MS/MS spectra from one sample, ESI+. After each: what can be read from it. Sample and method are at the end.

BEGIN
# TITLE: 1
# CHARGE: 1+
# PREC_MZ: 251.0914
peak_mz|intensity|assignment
129.0694|377|C10H9+
131.0851|84|C10H11+
146.0722|70|
155.0486|133|C11H7O+
157.0643|123|C11H9O+
158.0723|147|C11H10O+•
160.0515|105|C10H8O2+•
172.0515|123|C11H8O2+•
174.0671|1000|C11H10O2+•
175.0749|339|C11H11O2+
187.0750|745|C12H11O2+
189.0906|317|C12H13O2+
205.0490|119|C11H9O4+
215.0700|276|C13H11O3+
END
C13H15O5+; most likely C13H14O5 as [M+H]+. No structure assigned. Estimated probability 0.98. tR 553 s.

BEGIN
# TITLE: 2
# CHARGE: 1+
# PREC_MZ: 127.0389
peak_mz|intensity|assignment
81.0331|1000|C5H5O+
97.0281|126|C5H5O2+
99.0434|61|C5H7O2+
109.0278|324|C6H5O2+
127.0381|81|C6H7O3+ (precursor)
END
The ion is C6H7O3+. Estimated probability 1.00. tR 553 s.

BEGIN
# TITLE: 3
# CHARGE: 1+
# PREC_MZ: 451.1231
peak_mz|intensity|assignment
91.0537|115|C7H7+
97.0280|90|C5H5O2+
121.0279|963|C7H5O2+
127.0384|410|C6H7O3+
137.0603|74|
153.0179|1000|C7H5O4+
163.0387|701|C9H7O3+
174.9687|162|
185.9606|65|
195.0283|81|C9H7O5+
201.0545|345|C12H9O3+
213.0543|135|C13H9O3+
233.9817|64|
289.0656|309|
END
C21H23O11+; most likely C21H22O11 as [M+H]+. No structure assigned. Estimated probability 0.97. tR 554 s.

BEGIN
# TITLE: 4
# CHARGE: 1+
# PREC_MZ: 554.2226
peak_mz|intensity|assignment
187.0753|74|C12H11O2+
189.0908|241|C12H13O2+
215.0706|97|
233.0808|1000|C13H13O4+
END
C26H36NO12+; most likely C26H32O12 as [M+NH4]+. No structure assigned. Estimated probability 0.98. tR 554 s.

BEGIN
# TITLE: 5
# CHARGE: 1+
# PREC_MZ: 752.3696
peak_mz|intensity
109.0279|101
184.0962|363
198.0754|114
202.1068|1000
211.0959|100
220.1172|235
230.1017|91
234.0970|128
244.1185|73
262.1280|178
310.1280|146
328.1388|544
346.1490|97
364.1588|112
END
Not annotated. tR 555 s.

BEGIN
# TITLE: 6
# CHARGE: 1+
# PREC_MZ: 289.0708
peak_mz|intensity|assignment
91.0537|46|C7H7+
93.0694|67|C7H9+
107.0485|108|C7H7O+
121.0279|113|C7H5O2+
137.0229|1000|C7H5O3+
153.0179|355|C7H5O4+
163.0384|180|C9H7O3+
171.0284|81|C7H7O5+
END
C15H13O6+; most likely C15H12O6 as [M+H]+. No structure assigned. Estimated probability 0.97. tR 555 s.

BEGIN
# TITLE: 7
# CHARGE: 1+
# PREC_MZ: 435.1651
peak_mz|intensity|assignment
93.0327|142|C6H5O+
106.0404|147|C7H6O+•
107.0483|125|C7H7O+
121.0277|695|C7H5O2+
121.0641|312|C8H9O+
125.0590|146|C7H9O2+
149.0591|1000|C9H9O2+
153.0905|308|C9H13O2+
177.0541|627|C10H9O3+
181.0491|353|C9H9O4+
181.0855|440|C10H13O3+
208.0727|131|C11H12O4+•
209.0801|328|C11H13O4+
283.0595|276|
END
The ion is C22H27O9+. Estimated probability 0.94. tR 556 s.
Chance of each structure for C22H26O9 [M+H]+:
  Inflatin D, COc1cc(=O)oc2c1C(OC1OC(C)C(C)c3oc(=O)cc(OC)c31)OC(C)C2C 12%
  none of these 88%

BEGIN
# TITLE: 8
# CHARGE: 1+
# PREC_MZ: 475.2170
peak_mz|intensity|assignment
99.0804|151|C6H11O+
107.0854|308|C8H11+
121.0647|177|C8H9O+
121.1010|303|C9H13+
123.0803|180|C8H11O+
133.1011|220|C10H13+
135.0805|189|C9H11O+
149.0961|1000|C10H13O+
149.1324|304|C11H17+
151.1118|332|C10H15O+
163.1481|475|C12H19+
173.1325|472|C13H17+
191.1430|871|C13H19O+
209.1536|617|C13H21O2+
END
The ion is C22H35O11+. Estimated probability 1.00. tR 557 s.

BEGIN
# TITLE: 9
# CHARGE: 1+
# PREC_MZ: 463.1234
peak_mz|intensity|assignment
301.0701|177|C16H13O6+
313.0702|843|C17H13O6+
325.0703|84|C18H13O6+
339.0860|79|C19H15O6+
343.0807|1000|C18H15O7+
353.1016|221|C20H17O6+
367.0806|362|C20H15O7+
373.0907|68|
379.0811|107|
381.0966|99|C21H17O7+
397.0912|102|C21H17O8+
409.0912|154|C22H17O8+
427.1016|235|C22H19O9+
445.1114|67|C22H21O10+
END
Level 2: Isoscoparin | C22H22O11 | [M+H]+ | COc1cc(-c2cc(=O)c3c(O)c(C4OC(CO)C(O)C(O)C4O)c(O)cc3o2)ccc1O Could also be Swertiajaponin (COc1cc2oc(-c3ccc(O)c(O)c3)cc(=O)c2c(O)c1C1OC(CO)C(O)C(O)C1O). tR 558 s.

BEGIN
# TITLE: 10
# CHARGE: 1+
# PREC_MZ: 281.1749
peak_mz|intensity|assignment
81.0695|138|C6H9+
83.0487|58|C5H7O+
91.0536|135|C7H7+
93.0694|225|C7H9+
95.0486|357|C6H7O+
97.0645|80|C6H9O+
105.0696|65|C8H9+
109.0642|409|C7H9O+
119.0857|67|C9H11+
129.0683|57|
131.0849|70|C10H11+
137.0592|421|C8H9O2+
147.0799|71|C10H11O+
155.0697|1000|C8H11O3+
END
C16H25O4+; most likely C16H24O4 as [M+H]+. No structure assigned. Estimated probability 0.92. tR 559 s.

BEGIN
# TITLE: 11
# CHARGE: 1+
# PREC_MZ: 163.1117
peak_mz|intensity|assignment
91.0538|35|C7H7+
93.0696|40|C7H9+
95.0487|46|C6H7O+
103.0539|165|C8H7+
105.0695|39|C8H9+
107.0488|36|C7H7O+
107.0853|27|C8H11+
117.0696|37|C9H9+
131.0489|51|
133.0645|100|C9H9O+
135.0802|78|C9H11O+
147.0803|149|C10H11O+
148.0881|486|C10H12O+•
163.1117|1000|C11H15O+ (precursor)
END
The ion is C11H15O+. Estimated probability 1.00. tR 561 s.

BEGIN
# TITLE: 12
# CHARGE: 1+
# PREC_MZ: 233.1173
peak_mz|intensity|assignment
91.0538|59|C7H7+
105.0694|140|C8H9+
107.0487|115|C7H7O+
117.0694|93|C9H9+
119.0850|53|C9H11+
121.0643|69|C8H9O+
130.0773|80|
131.0849|63|C10H11+
143.0851|61|C11H11+
145.1007|599|C11H13+
159.1164|71|C12H15+
163.1113|418|C11H15O+
173.0957|1000|C12H13O+
187.1112|73|C13H15O+
END
C14H17O3+; most likely C14H16O3 as [M+H]+. No structure assigned. Estimated probability 0.77. tR 562 s.

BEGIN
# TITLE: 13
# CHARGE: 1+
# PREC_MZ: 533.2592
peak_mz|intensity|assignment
85.0283|186|C4H5O2+
103.0389|364|C4H7O3+
107.0855|223|C8H11+
121.1011|260|C9H13+
127.0389|550|C6H7O3+
135.0804|186|C9H11O+
145.0495|218|C6H9O4+
149.0962|899|C10H13O+
149.1325|268|C11H17+
151.1118|253|C10H15O+
163.1482|509|C12H19+
173.1326|483|C13H17+
191.1431|1000|C13H19O+
209.1536|726|C13H21O2+
END
The ion is C25H41O12+. Estimated probability 1.00. tR 562 s.

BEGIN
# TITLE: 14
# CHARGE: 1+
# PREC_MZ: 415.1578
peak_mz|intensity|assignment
109.0280|67|C6H5O2+
157.1335|70|
167.0700|172|C9H11O3+
167.1043|49|C8H16NaO2+
185.1277|60|
323.0913|59|
329.1572|415|
371.1673|1000|C16H28NaO8+
END
C17H28NaO10+; most likely C17H28O10 as [M+Na]+. No structure assigned. Estimated probability 0.97. tR 562 s.

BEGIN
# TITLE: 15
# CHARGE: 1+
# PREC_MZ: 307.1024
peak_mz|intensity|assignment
81.0330|268|C5H5O+
85.0279|613|C4H5O2+
97.0279|209|C5H5O2+
99.0435|515|C5H7O2+
103.0385|849|C4H7O3+
109.0279|283|C6H5O2+
115.9749|41|
127.0385|1000|C6H7O3+
145.0491|68|C6H9O4+
157.9682|41|
292.0724|40|
END
The ion is C12H19O9+. Estimated probability 1.00. tR 562 s.

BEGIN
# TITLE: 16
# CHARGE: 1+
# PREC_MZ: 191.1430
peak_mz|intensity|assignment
91.0538|558|C7H7+
93.0694|592|C7H9+
95.0851|369|C7H11+
105.0694|741|C8H9+
107.0851|1000|C8H11+
119.0851|401|C9H11+
121.0643|652|C8H9O+
121.1007|823|C9H13+
131.0851|685|C10H11+
133.1007|403|C10H13+
135.0800|455|C9H11O+
145.1007|545|C11H13+
149.0958|482|C10H13O+
191.1427|344|C13H19O+ (precursor)
END
The ion is C13H19O+. Possibly formed in the source. Estimated probability 1.00. tR 563 s.

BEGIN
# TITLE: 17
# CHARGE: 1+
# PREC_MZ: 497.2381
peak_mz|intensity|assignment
95.0851|298|C7H11+
107.0851|271|C8H11+
109.0279|423|C6H5O2+
127.0385|1000|C6H7O3+
149.0954|279|C10H13O+
151.1477|247|C11H19+
173.1319|246|C13H17+
175.1477|488|C13H19+
191.1424|427|C13H19O+
193.1584|611|C13H21O+
209.1533|386|C13H21O2+
229.1791|335|C13H25O3+
285.2057|469|C16H29O4+
297.0757|354|
END
The ion is C25H37O10+. Another ion of the same compound would help confirm this. Estimated probability 0.94. tR 563 s.

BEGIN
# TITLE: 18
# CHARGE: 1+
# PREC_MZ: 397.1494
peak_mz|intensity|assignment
81.0331|85|C5H5O+
85.0280|168|C4H5O2+
91.0538|1000|C7H7+
99.0435|125|C5H7O2+
103.0385|245|C4H7O3+
109.0279|161|C6H5O2+
127.0385|405|C6H7O3+
END
The ion is C19H25O9+. Estimated probability 0.99. tR 563 s.
Chance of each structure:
  CC(O)(CC(=O)O)CC(=O)OCC1OC(OCc2ccccc2)C(O)C(O)C1O as [M+H-H2O]+ 30%
  CC(=O)OCC1OC(OCc2ccccc2)C(O)C(OC(C)=O)C1OC(C)=O as [M+H]+ 12%
  none of these 58%

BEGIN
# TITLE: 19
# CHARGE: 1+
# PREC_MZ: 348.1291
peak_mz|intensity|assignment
84.0440|1000|C4H6NO+
85.0279|303|C4H5O2+
97.0278|45|C5H5O2+
99.0434|128|C5H7O2+
103.0384|593|C4H7O3+
109.0279|195|C6H5O2+
126.0545|386|C6H8NO2+
127.0385|460|C6H7O3+
144.0653|56|C6H10NO3+
145.0493|133|C6H9O4+
168.0654|84|C8H10NO3+
169.0491|61|C8H9O4+
186.0757|209|C8H12NO4+
204.0865|210|C8H14NO5+
END
The ion is C14H22NO9+. Class: Organooxygen compounds. Estimated probability 0.98. tR 564 s.

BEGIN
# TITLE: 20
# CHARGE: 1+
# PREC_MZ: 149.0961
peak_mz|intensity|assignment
81.0695|174|C6H9+
91.0538|1000|C7H7+
93.0694|932|C7H9+
95.0487|463|C6H7O+
103.0537|345|C8H7+
105.0441|183|
105.0694|829|C8H9+
106.0773|203|C8H10+•
107.0486|368|C7H7O+
107.0850|196|C8H11+
116.0617|134|C9H8+•
119.0851|217|C9H11+
121.1008|382|C9H13+
149.0957|842|C10H13O+ (precursor)
END
The ion is C10H13O+. Estimated probability 1.00. tR 564 s.

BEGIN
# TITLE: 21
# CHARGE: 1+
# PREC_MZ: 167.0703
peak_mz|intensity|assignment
91.0538|65|C7H7+
93.0696|61|
95.0487|160|C6H7O+
105.0333|50|C7H5O+
106.0409|171|C7H6O+•
107.0489|60|C7H7O+
122.0358|167|C7H6O2+•
123.0436|1000|C7H7O2+
124.0516|239|C7H8O2+•
134.0362|91|
138.0308|53|
151.0385|282|C8H7O3+
152.0466|128|C8H8O3+•
167.0699|626|C9H11O3+ (precursor)
END
Level 3: related to the [M+H]+ ion of 4-Allylpyrocatechol, C=CCc1ccc(O)c(O)c1, with +O (+15.9949 Da). Ion C9H11O3+, neutral C9H10O3. Suggests an extra oxygen (hydroxylated or oxidized form). The link is tentative. tR 564 s.

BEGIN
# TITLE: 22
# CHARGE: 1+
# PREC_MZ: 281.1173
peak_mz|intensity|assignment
81.0694|118|C6H9+
107.0486|243|C7H7O+
123.1162|430|
178.0765|117|C14H10+•
193.1008|166|C15H13+
202.0772|146|C16H10+•
203.0849|334|C16H11+
206.0715|185|C15H10O+•
208.1326|752|
221.0955|1000|C16H13O+
231.0799|192|C17H11O+
234.0675|113|C16H10O2+•
249.0904|173|C17H13O2+
266.0931|116|C17H14O3+•
END
The ion is C18H17O3+. Estimated probability 1.00. tR 564 s.

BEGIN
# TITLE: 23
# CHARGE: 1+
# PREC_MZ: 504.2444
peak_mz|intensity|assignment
201.1268|79|C14H17O+
205.0856|134|C12H13O3+
223.0963|96|C12H15O4+
229.1220|133|C15H17O2+
233.0806|93|C13H13O4+
243.1375|151|C16H19O2+
247.1327|96|C15H19O3+
251.0910|159|C13H15O5+
261.1485|1000|C16H21O3+
271.1330|60|C17H19O3+
289.1434|415|
END
C23H38NO11+; most likely C23H34O11 as [M+NH4]+. No structure assigned. Estimated probability 0.97. tR 565 s.

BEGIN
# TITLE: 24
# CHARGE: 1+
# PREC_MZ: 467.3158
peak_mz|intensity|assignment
153.0546|1000|C8H9O3+
165.0545|246|C9H9O3+
173.1326|40|C13H17+
175.1481|40|C13H19+
199.1487|42|
END
The ion is C30H43O4+. Estimated probability 0.99. tR 565 s.

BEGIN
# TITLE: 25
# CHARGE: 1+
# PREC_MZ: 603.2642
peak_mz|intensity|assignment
109.0279|196|C6H5O2+
109.1007|637|C8H13+
119.0852|249|C9H11+
121.1006|124|C9H13+
127.0385|313|C6H7O3+
133.1007|201|C10H13+
135.1164|1000|C10H15+
137.0958|161|C9H13O+
151.1478|156|C11H19+
175.1479|726|C13H19+
193.1586|963|C13H21O+
211.1691|524|C13H23O2+
213.0394|136|C9H9O6+
285.0753|141|C16H13O5+
END
The ion is C28H43O14+. Estimated probability 0.95. tR 565 s.

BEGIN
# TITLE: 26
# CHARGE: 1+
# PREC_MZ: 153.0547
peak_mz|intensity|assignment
82.0408|143|
83.0492|61|C5H7O+
91.0538|60|C7H7+
93.0329|162|C6H5O+
93.0696|55|
95.0486|259|C6H7O+
97.0644|232|C6H9O+
105.0446|51|
107.0486|79|C7H7O+
110.0357|270|C6H6O2+•
111.0435|106|C6H7O2+
125.0592|1000|C7H9O2+
153.0542|922|C8H9O3+ (precursor)
END
The ion is C8H9O3+. Estimated probability 1.00. tR 566 s.

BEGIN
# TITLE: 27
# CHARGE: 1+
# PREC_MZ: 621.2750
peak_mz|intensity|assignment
95.0850|113|C7H11+
109.0279|162|C6H5O2+
109.1007|574|C8H13+
119.0850|201|C9H11+
121.1009|103|C9H13+
127.0385|299|C6H7O3+
133.1008|183|C10H13+
135.1164|803|C10H15+
137.0955|152|C9H13O+
151.1477|138|C11H19+
175.1476|646|C13H19+
193.1584|1000|C13H21O+
207.0649|215|C11H11O4+
211.1689|550|C13H23O2+
END
The ion is C28H45O15+. Estimated probability 0.93. tR 566 s.

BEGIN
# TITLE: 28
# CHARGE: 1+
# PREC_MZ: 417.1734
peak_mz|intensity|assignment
119.0852|41|C9H11+
161.1318|70|C12H17+
169.0490|90|C8H9O4+
169.1201|43|C8H18NaO2+
227.0521|127|C8H12NaO6+
255.0644|282|
331.1725|386|C14H28NaO7+
355.1731|91|
373.1831|1000|C16H30NaO8+
399.1618|44|C17H28NaO9+
417.1729|302|C17H30NaO10+ (precursor)
END
C17H30NaO10+; most likely C17H30O10 as [M+Na]+. No structure assigned. Estimated probability 0.95. tR 566 s.

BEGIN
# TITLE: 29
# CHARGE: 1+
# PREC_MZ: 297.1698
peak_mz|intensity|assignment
81.0332|92|C5H5O+
81.0695|117|C6H9+
83.0488|81|C5H7O+
91.0539|139|C7H7+
93.0695|191|C7H9+
95.0488|311|C6H7O+
95.0852|124|C7H11+
107.0488|126|C7H7O+
109.0645|352|C7H9O+
121.0645|70|C8H9O+
137.0595|403|C8H9O2+
137.0959|201|C9H13O+
149.0596|81|C9H9O2+
155.0702|1000|C8H11O3+
END
The ion is C16H25O5+. Estimated probability 0.99. tR 567 s.

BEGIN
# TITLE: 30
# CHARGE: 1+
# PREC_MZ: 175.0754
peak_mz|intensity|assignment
91.0538|440|C7H7+
103.0536|97|C8H7+
104.0616|499|C8H8+•
107.0486|88|C7H7O+
115.0537|756|C9H7+
117.0693|235|C9H9+
119.0851|228|C9H11+
128.0616|185|C10H8+•
129.0693|91|C10H9+
131.0486|208|C9H7O+
132.0566|1000|C9H8O+•
145.0646|113|C10H9O+
147.0800|223|C10H11O+
160.0515|459|C10H8O2+•
END
The ion is C11H11O2+. Estimated probability 1.00. tR 568 s.

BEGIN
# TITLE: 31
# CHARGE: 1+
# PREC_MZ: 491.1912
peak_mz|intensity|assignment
137.0595|263|C8H9O2+
151.0751|392|C9H11O2+
157.0646|95|C11H9O+
189.0908|368|C12H13O2+
193.1009|74|C15H13+
221.0593|80|C15H9O2+
221.0957|229|C16H13O+
249.0907|166|C17H13O2+
253.0872|94|
253.1221|1000|C17H17O2+
267.1014|88|C17H15O3+
281.1171|161|C18H17O3+
285.1118|218|C17H17O4+
313.1425|98|C19H21O4+
END
Best ion formula, uncertain: C25H31O10+. Estimated probability 0.78. tR 568 s.

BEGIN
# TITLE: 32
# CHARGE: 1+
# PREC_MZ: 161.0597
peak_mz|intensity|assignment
90.0460|184|C7H6+•
91.0539|71|C7H7+
95.0487|320|C6H7O+
103.0538|678|C8H7+
105.0444|81|
105.0694|1000|C8H9+
107.0487|52|C7H7O+
115.0537|655|C9H7+
118.0408|657|C8H6O+•
119.0846|46|
131.0485|134|C9H7O+
133.0643|229|C9H9O+
146.0358|260|C9H6O2+•
161.0593|199|C10H9O2+ (precursor)
END
The ion is C10H9O2+. Estimated probability 1.00. tR 568 s.

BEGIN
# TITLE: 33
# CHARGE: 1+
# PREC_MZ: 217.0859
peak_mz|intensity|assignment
128.0618|162|C10H8+•
129.0696|271|C10H9+
131.0853|84|C10H11+
144.0569|202|C10H8O+•
156.0566|118|C11H8O+•
157.0648|116|C11H9O+
159.0803|563|C11H11O+
161.0958|125|C11H13O+
171.0439|83|C11H7O2+
172.0519|1000|C11H8O2+•
174.0675|74|
184.0518|83|
187.0753|299|C12H11O2+
199.0754|160|C13H11O2+
END
The ion is C13H13O3+. Possibly formed in the source. Estimated probability 1.00. tR 568 s.

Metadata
Species: Sorghum bicolor
Instrument: Orbitrap Fusion
Preparation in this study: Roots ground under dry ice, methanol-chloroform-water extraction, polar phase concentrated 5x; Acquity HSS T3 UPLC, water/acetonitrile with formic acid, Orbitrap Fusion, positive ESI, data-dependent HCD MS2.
This injection: strain: accession PI29; method: HSS T3 reversed-phase LC, positive ESI, Orbitrap Fusion; material: root
Study: Sorghum Root Metabolomics
Tags: Sorghum, root, plant
Accession: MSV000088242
